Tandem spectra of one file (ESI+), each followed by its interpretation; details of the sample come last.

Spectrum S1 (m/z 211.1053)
[84.960,4]
[108.042,29] C4H7NNaO+
[124.037,100] C4H7NNaO2+ (loss of C4H9NO)
[152.032,78] C5H7NNaO3+ (loss of C3H9N)
[166.791,4]
[177.867,4]
[211.106,47] C8H16N2NaO3+ (precursor)
Annotation?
Ion C8H16N2NaO3+, likely [M+Na]+ of C8H16N2O3; structure open. Class: Carboxylic acids and derivatives. (p = 0.98). Observed at 0.4 min.
Candidates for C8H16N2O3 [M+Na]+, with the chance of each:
DIBOA tetrahexose, C[N+](C)(C)C(CCC(N)=O)C(=O)[O-] 25%
not listed 75%

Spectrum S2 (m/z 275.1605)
[84.045,26] C4H6NO+
[86.097,100] C5H12N+
[130.050,11] C5H8NO3+
[139.039,7]
[146.118,65] C7H16NO2+
[177.080,3]
[184.133,3] C10H18NO2+ (loss of C2H5NO3)
[198.114,4]
[212.129,8] C11H18NO3+ (loss of CH5NO2)
[258.134,9] C12H20NO5+ (loss of NH3)
[275.162,11] C12H23N2O5+ (precursor)
Annotation?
Level 3: related to the [M+H]+ ion of gamma-Glutamylleucine, CC(C)CC(NC(=O)CCC(N)C(=O)O)C(=O)O, with +CH2 (+14.0157 Da). Likely C12H22N2O5, observed as [M+H]+. Suggests one more CH2 (methylated form or homolog). Observed at 2.4 min.

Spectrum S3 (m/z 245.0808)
[86.096,6]
[107.049,56] C7H7O+
[109.029,7] C6H5O2+
[111.044,10] C6H7O2+
[123.044,8] C7H7O2+
[135.044,100] C8H7O2+
[136.052,19] C8H8O2+•
[137.059,6] C8H9O2+
[143.086,5]
[153.070,6] C12H9+ (loss of C2H4O4)
[157.064,8] C11H9O+ (loss of C3H4O3)
[157.101,6]
[161.060,12] C10H9O2+ (loss of C4H4O2)
[171.080,9] C12H11O+ (loss of C2H2O3)
[181.064,22] C13H9O+ (loss of CH2O2 + H2O)
[199.075,43] C13H11O2+ (loss of CH2O2)
[203.071,5] C12H11O3+ (loss of C2H2O)
[209.060,10] C14H9O2+ (loss of 2 H2O)
[217.085,5] C13H13O3+ (loss of CO)
[227.071,17] C14H11O3+ (loss of H2O)
[227.107,5]
[245.081,90] C14H13O4+ (precursor)
Which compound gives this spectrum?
[M+H]+, C14H12O4, Oc1cc(O)cc(C=Cc2ccc(O)c(O)c2)c1, piceatannol [level 2]. Belongs to Phenylpropanoids and polyketides > Stilbenes. Observed at 2.5 min.

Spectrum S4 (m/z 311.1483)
[69.034,6] C4H5O+
[79.054,7] C6H7+
[81.034,6] C5H5O+
[85.029,4]
[93.070,29] C7H9+
[97.029,5] C5H5O2+
[107.049,3]
[111.044,3]
[121.101,21]
[137.060,5] C8H9O2+
[149.096,100] C10H13O+
[158.025,3]
[167.106,4] C10H15O2+
[225.109,3]
[233.890,3]
[281.172,3]
[293.136,6]
[311.147,34] C16H23O6+ (precursor)
What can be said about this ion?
Composition C16H23O6+; not identified further. (p = 1.00). Observed at 2.5 min.
Candidates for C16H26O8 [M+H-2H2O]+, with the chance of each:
CC(C)(O)C1CC=C(C(=O)OCC(O)C(O)C(O)C(O)C=O)CC1 9%
Eucalmaidin a, CC(C)(O)C1CC=C(C(=O)OCC2OC(O)C(O)C(O)C2O)CC1 5%
not listed 86%

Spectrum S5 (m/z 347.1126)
[119.049,9] C8H7O+
[121.065,18] C8H9O+
[137.060,100] C8H9O2+
[147.044,25] C9H7O2+
[149.060,51] C9H9O2+
[150.067,34] C9H10O2+•
[162.067,8]
[175.039,6] C10H7O3+
[177.054,6] C10H9O3+
[179.070,9] C10H11O3+
[180.078,7]
[181.049,11] C9H9O4+
[191.170,6]
[193.050,46] C10H9O4+
[241.085,8] C15H13O3+
[242.101,6]
[283.171,7]
[297.077,15]
[299.091,45] C17H15O5+ (loss of CH4O2)
[317.100,7]
[329.102,19] C18H17O6+ (loss of H2O)
[347.109,14] C18H19O7+ (precursor)
Which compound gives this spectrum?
Composition C18H19O7+; not identified further. (p = 1.00). Observed at 2.6 min.
Candidates, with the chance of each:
guaiacylglycerol-beta-vanillic acid ether, COc1cc(C(O)C(CO)Oc2ccc(C(=O)O)cc2OC)ccc1O as [M+H-H2O]+ 27%
COc1cc(C2Oc3cc(C=O)cc(OC)c3OC2CO)ccc1O as [M+H]+ 5%
COc1cc(C2Oc3c(OC)cc(C(=O)O)cc3C2CO)ccc1O as [M+H]+ 5%
not listed 63%

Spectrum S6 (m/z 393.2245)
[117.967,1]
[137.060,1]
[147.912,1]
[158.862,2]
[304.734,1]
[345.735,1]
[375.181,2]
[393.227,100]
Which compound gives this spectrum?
No annotation. Observed at 2.9 min.

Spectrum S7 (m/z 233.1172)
[105.070,10] C8H9+
[107.085,8] C8H11+
[119.085,16] C9H11+
[131.086,11]
[135.080,100] C9H11O+ (loss of C5H6O2)
[145.101,21]
[147.081,8] C10H11O+ (loss of C4H6O2)
[159.080,16] C11H11O+ (loss of C3H6O2)
[159.117,38]
[172.089,10]
[173.096,40] C12H13O+ (loss of C2H4O2)
[173.132,13]
[175.076,19] C11H11O2+ (loss of C3H6O)
[175.111,12] C12H15O+ (loss of C2H2O2)
[187.112,75] C13H15O+ (loss of CH2O2)
[187.148,14]
[189.127,12] C13H17O+ (loss of CO2)
[191.107,10] C12H15O2+ (loss of C2H2O)
[205.122,9] C13H17O2+ (loss of CO)
[215.107,31] C14H15O2+ (loss of H2O)
[215.143,16]
[233.117,48] C14H17O3+ (precursor)
What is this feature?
Level 3: related to the [M+H-H2O]+ ion of Psilostachyin B, C=C1C(=O)OC2C1CCC(C)=C1CCC(=O)OC12C, with -C (-12.0000 Da). Ion formula C14H17O3+. The link is tentative. Observed at 2.9 min.

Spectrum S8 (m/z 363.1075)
[107.049,7] C7H7O+
[121.065,11] C8H9O+
[123.044,5] C7H7O2+
[125.060,4] C7H9O2+
[133.028,4] C8H5O2+
[135.044,11] C8H7O2+
[137.060,10] C8H9O2+
[149.060,44] C9H9O2+
[151.039,100] C8H7O3+
[153.055,8] C8H9O3+
[163.039,6] C9H7O3+
[165.055,6] C9H9O3+
[166.062,5]
[167.070,11] C9H11O3+
[177.054,11] C10H9O3+
[178.062,40] C10H10O3+•
[193.049,6] C10H9O4+
[195.065,9] C10H11O4+
[196.073,26] C10H12O4+•
[299.165,5]
[313.071,7] C17H13O6+ (loss of CH6O2)
[345.169,5]
What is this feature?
Ion C18H19O8+, likely [M+H]+ of C18H18O8; structure open. (p = 0.87). Observed at 3.2 min.
Candidates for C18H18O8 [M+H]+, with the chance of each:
COc1cc(C(=O)C(CO)Oc2ccc(C(=O)O)cc2OC)ccc1O (in silico) 18%
not listed 82%

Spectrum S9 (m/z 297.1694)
[81.070,11] C6H9+
[95.085,26] C7H11+
[105.070,12] C8H9+
[107.086,10] C8H11+
[111.044,10] C6H7O2+
[119.085,20] C9H11+
[135.117,32]
[145.101,16]
[159.117,10]
[171.117,16]
[173.132,48]
[177.091,11] C11H13O2+
[187.148,27] C14H19+
[197.132,37] C15H17+
[215.143,88] C15H19O+ (loss of CH6O4)
[233.154,100] C15H21O2+ (loss of CH2O2 + H2O)
[243.138,16] C16H19O2+ (loss of 3 H2O)
[251.162,34]
[261.148,21] C16H21O3+ (loss of 2 H2O)
[265.086,12]
[279.160,18] C16H23O4+ (loss of H2O)
[297.169,68] C16H25O5+ (precursor)
Which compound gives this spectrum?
Ion C16H25O5+, likely [M+H]+ of C16H24O5; structure open. (p = 0.78). Observed at 3.3 min.

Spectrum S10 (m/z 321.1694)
[81.070,9] C6H9+
[95.086,10] C7H11+
[107.086,14] C8H11+
[119.085,10] C9H11+
[145.102,9]
[149.096,8] C10H13O+
[159.118,10]
[161.096,11] C11H13O+
[173.096,8] C12H13O+
[187.112,11] C13H15O+
[201.127,8] C14H17O+
[215.107,9] C14H15O2+
[229.159,10] C16H21O+ (loss of C2H4O4)
[239.143,13] C17H19O+ (loss of CH6O4)
[257.154,100] C17H21O2+ (loss of CH2O2 + H2O)
[261.185,15]
[275.164,16] C17H23O3+ (loss of CH2O2)
[285.149,8] C18H21O3+ (loss of 2 H2O)
[285.185,8]
[303.159,49] C18H23O4+ (loss of H2O)
[303.195,11]
[321.168,75] C18H25O5+ (precursor)
What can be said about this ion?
Ion C18H25O5+, likely [M+H]+ of C18H24O5; structure open. (p = 0.86). Observed at 3.3 min.

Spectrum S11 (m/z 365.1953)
[107.086,10] C8H11+
[109.065,6] C7H9O+
[109.101,6] C8H13+
[119.085,8] C9H11+
[137.060,5] C8H9O2+
[145.101,5]
[159.080,6] C11H11O+
[159.117,6]
[161.095,5] C11H13O+
[167.106,6] C10H15O2+
[171.117,6]
[197.132,5] C15H17+
[241.158,9] C17H21O+
[255.174,8] C18H23O+
[265.159,5] C19H21O+
[283.169,17] C19H23O2+ (loss of CH6O4)
[301.143,5] C18H21O4+ (loss of C2H8O2)
[301.180,27] C19H25O3+ (loss of CH2O2 + H2O)
[319.190,18] C19H27O4+ (loss of CH2O2)
[329.175,17] C20H25O4+ (loss of 2 H2O)
[347.184,34] C20H27O5+ (loss of H2O)
[365.194,100] C20H29O6+ (precursor)
What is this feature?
Ion C20H29O6+, likely [M+H]+ of C20H28O6; structure open. (p = 0.89). Observed at 3.6 min.

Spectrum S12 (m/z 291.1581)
[93.070,6] C7H9+
[95.086,6] C7H11+
[97.065,7]
[105.070,5] C8H9+
[107.086,6] C8H11+
[135.080,6] C9H11O+
[145.101,5]
[147.117,6]
[159.117,6]
[163.076,5]
[175.112,5] C12H15O+
[185.132,7] C14H17+
[189.054,7]
[199.148,9] C15H19+ (loss of C2H4O4)
[209.132,7] C16H17+ (loss of CH6O4)
[217.158,7] C15H21O+ (loss of C2H2O3)
[227.143,34] C16H19O+ (loss of CH2O2 + H2O)
[245.154,32] C16H21O2+ (loss of CH2O2)
[255.138,6] C17H19O2+ (loss of 2 H2O)
[273.148,13] C17H21O3+ (loss of H2O)
[273.184,6]
[291.158,100] C17H23O4+ (precursor)
Annotation?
Level 3: related to the [M+H]+ ion of Burrodin, C=C1C(=O)OC2CC(C)C3C(O)CC(=O)C3(C)CC12, with +C2H2 (+26.0157 Da). Ion C17H23O4+, neutral C17H22O4. Likely change: C2H2 more (two carbons and a double bond). The scaffold is a hypothesis. Observed at 3.6 min.

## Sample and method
Source given for the study: environmental samples
Mass spectrometer: Q Exactive
Sample: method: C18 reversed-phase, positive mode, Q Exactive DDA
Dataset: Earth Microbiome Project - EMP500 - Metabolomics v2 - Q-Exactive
